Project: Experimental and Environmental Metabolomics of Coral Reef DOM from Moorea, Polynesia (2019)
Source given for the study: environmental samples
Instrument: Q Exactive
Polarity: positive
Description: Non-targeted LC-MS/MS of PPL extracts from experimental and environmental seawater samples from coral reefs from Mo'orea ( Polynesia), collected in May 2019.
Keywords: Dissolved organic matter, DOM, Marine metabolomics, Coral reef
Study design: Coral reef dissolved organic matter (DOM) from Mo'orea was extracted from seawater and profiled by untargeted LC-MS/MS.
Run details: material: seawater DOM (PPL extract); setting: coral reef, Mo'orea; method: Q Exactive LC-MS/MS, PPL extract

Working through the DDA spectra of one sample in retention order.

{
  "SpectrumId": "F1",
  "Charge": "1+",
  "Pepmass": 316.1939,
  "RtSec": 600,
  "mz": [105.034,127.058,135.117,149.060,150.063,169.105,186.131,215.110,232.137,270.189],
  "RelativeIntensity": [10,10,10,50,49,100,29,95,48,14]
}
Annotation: Ion C16H30NO3S+, likely [M+H]+ of C16H29NO3S; structure open. Estimated probability 0.92.
Assigned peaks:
m/z 105.034 C7H5O+
m/z 127.058 C7H11S+
m/z 135.117 C10H15+
m/z 149.060 C9H9O2+
m/z 169.105 C10H17S+
m/z 186.131 C10H20NS+
m/z 215.110 C11H19O2S+
m/z 232.137 C11H22NO2S+ (C5H8O lost)
m/z 270.189 C15H28NOS+ (CH2O2 lost)

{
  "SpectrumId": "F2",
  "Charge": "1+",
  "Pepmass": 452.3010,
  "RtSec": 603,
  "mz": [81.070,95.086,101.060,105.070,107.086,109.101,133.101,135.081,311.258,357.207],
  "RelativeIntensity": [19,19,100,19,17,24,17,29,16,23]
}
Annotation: Composition C25H42NO6+; not identified further. Estimated probability 1.00.
Assigned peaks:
m/z 81.070 C6H9+
m/z 95.086 C7H11+
m/z 101.060 C5H9O2+
m/z 105.070 C8H9+
m/z 107.086 C8H11+
m/z 109.101 C8H13+
m/z 133.101 C10H13+
m/z 135.081 C9H11O+
m/z 311.258 C19H35O3+
m/z 357.207 C22H29O4+ (C3H13NO2 lost)

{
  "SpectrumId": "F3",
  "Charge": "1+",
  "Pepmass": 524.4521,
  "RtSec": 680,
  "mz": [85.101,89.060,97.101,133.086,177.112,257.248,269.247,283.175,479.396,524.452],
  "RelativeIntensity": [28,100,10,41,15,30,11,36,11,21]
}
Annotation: Ion C28H62NO7+, likely [M+NH4]+ of C28H58O7; structure open. Estimated probability 0.92.
Candidates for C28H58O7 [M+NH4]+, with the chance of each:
CCCCCCCCCCCCCCCCOCCOCCOCCOCCOCCOCCO: 0.48
CCCCCCCCCCCCOCCOCCOCCOCCOCCOCCOCCCC: 0.12
CCCCCCCCCCCCCOCCOCCOCCOCCOCCOCCOC(C)C: 0.07
none of these: 0.33
Assigned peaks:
m/z 85.101 C6H13+
m/z 97.101 C7H13+
m/z 257.248 C16H33O2+
m/z 269.247 C17H33O2+
m/z 283.175 C12H27O7+
m/z 479.396 C26H55O7+ (C2H7N lost)
m/z 524.452 C28H62NO7+ precursor

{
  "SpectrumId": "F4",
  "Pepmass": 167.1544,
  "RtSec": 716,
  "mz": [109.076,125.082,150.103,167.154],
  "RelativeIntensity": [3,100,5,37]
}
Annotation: No annotation.

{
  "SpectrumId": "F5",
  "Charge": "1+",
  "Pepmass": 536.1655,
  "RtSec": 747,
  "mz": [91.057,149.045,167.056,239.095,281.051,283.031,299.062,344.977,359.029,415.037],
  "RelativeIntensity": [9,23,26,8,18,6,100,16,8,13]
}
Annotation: Unknown.

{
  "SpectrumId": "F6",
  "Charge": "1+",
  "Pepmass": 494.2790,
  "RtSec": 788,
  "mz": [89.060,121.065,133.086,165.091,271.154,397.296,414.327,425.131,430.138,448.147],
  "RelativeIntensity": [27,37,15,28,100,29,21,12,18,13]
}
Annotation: Ion C23H44NO8S+, likely [M+NH4]+ of C23H40O8S; structure open. Estimated probability 0.94.
Candidates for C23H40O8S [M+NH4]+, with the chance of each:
CCCCCCCCCc1ccc(OCCOCCOCCOCCOS(=O)(=O)O)cc1: 0.30
CCCCCCC(C)(C)c1ccc(OCCOCCOCCOCCOS(=O)(=O)O)cc1 (in silico): 0.08
none of these: 0.62
Assigned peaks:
m/z 89.060 C4H9O2+
m/z 121.065 C8H9O+
m/z 133.086 C6H13O3+
m/z 165.091 C10H13O2+
m/z 271.154 C14H23O5+
m/z 397.296 C23H41O5+ (H3NO3S lost)
